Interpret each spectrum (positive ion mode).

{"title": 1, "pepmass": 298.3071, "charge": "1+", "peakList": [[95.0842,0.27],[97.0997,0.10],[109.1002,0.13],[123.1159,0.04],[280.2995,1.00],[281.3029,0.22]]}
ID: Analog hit: 1-desoxymethylsphinganine (m17:0) | CCCCCCCCCCCCCCCC(O)CN | [M+H]+ | delta +26.0157 | +C2H2. Formula C19H39NO, [M+H]+. Most simply C2H2 more (two carbons and a double bond), position undetermined. Retention 10.3 min.
Annotated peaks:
  95.0842 = C7H11+
  97.0997 = C7H13+
  109.1002 = C8H13+
  123.1159 = C9H15+
  280.2995 = C19H38N+ (loss of H2O)

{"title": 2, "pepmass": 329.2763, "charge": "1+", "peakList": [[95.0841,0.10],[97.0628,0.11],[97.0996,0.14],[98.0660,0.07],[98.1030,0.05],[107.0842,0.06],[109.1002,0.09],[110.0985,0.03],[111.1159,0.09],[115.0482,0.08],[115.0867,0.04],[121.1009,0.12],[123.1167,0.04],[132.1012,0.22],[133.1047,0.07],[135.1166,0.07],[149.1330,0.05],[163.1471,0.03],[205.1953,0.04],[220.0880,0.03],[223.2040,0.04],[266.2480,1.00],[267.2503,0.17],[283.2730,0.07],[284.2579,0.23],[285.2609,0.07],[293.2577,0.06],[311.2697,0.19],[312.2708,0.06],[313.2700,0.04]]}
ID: Likely formula C18H36N2O3 ([M+H]+, ion C18H37N2O3+). Confidence 0.84. Retention 9.8 min.
Annotated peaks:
  95.0841 = C7H11+
  97.0628 = C6H9O+
  97.0996 = C7H13+
  107.0842 = C8H11+
  109.1002 = C8H13+
  111.1159 = C8H15+
  115.0482 = C4H7N2O2+
  121.1009 = C9H13+
  132.1012 = C6H14NO2+
  135.1166 = C10H15+
  149.1330 = C11H17+
  266.2480 = C17H32NO+ (loss of CH5NO2)
  283.2730 = C17H35N2O+ (loss of CH2O2)
  284.2579 = C17H34NO2+ (loss of CH3NO)
  293.2577 = C18H33N2O+ (loss of 2 H2O)
  311.2697 = C18H35N2O2+ (loss of H2O)

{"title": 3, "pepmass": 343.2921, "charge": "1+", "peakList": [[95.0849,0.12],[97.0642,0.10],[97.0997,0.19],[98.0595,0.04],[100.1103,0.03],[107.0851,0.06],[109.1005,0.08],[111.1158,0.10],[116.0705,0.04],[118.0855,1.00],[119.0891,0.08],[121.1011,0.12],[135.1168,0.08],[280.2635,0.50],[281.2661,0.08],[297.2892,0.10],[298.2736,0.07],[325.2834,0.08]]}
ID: Composition C19H39N2O3+; not identified further. Confidence 0.99. Retention 10.6 min.
Annotated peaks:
  95.0849 = C7H11+
  97.0642 = C6H9O+
  97.0997 = C7H13+
  107.0851 = C8H11+
  109.1005 = C8H13+
  111.1158 = C8H15+
  116.0705 = C5H10NO2+
  118.0855 = C5H12NO2+
  121.1011 = C9H13+
  135.1168 = C10H15+
  280.2635 = C18H34NO+ (loss of CH5NO2)
  297.2892 = C18H37N2O+ (loss of CH2O2)
  298.2736 = C18H36NO2+ (loss of CH3NO)
  325.2834 = C19H37N2O2+ (loss of H2O)

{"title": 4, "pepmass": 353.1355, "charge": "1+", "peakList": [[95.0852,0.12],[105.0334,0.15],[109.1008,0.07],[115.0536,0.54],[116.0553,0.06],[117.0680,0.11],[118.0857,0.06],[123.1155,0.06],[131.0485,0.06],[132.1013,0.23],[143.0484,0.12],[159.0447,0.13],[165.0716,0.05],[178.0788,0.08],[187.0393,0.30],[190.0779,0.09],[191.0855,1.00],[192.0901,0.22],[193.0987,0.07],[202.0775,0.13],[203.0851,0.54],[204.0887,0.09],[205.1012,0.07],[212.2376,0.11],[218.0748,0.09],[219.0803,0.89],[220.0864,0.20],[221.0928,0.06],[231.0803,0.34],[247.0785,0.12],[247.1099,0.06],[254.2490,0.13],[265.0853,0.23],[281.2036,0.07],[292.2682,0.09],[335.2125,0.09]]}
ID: Likely formula C21H20O5 ([M+H]+, ion C21H21O5+). Confidence 0.95. Retention 10.4 min.
Annotated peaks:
  95.0852 = C7H11+
  105.0334 = C7H5O+
  109.1008 = C8H13+
  115.0536 = C9H7+
  117.0680 = C9H9+
  123.1155 = C9H15+
  131.0485 = C9H7O+
  143.0484 = C10H7O+
  159.0447 = C10H7O2+
  187.0393 = C11H7O3+
  191.0855 = C15H11+
  193.0987 = C15H13+
  203.0851 = C16H11+
  205.1012 = C16H13+
  219.0803 = C16H11O+
  221.0928 = C16H13O+
  231.0803 = C17H11O+
  247.1099 = C18H15O+
  265.0853 = C17H13O3+ (loss of C4H8O2)

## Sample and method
Sample origin: Photorhabdus or Xenorhabdus
Instrument: impact
Preparation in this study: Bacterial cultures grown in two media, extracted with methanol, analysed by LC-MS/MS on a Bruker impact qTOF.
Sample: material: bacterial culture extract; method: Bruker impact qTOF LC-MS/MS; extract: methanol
Study: PhotoXeno Thai screen
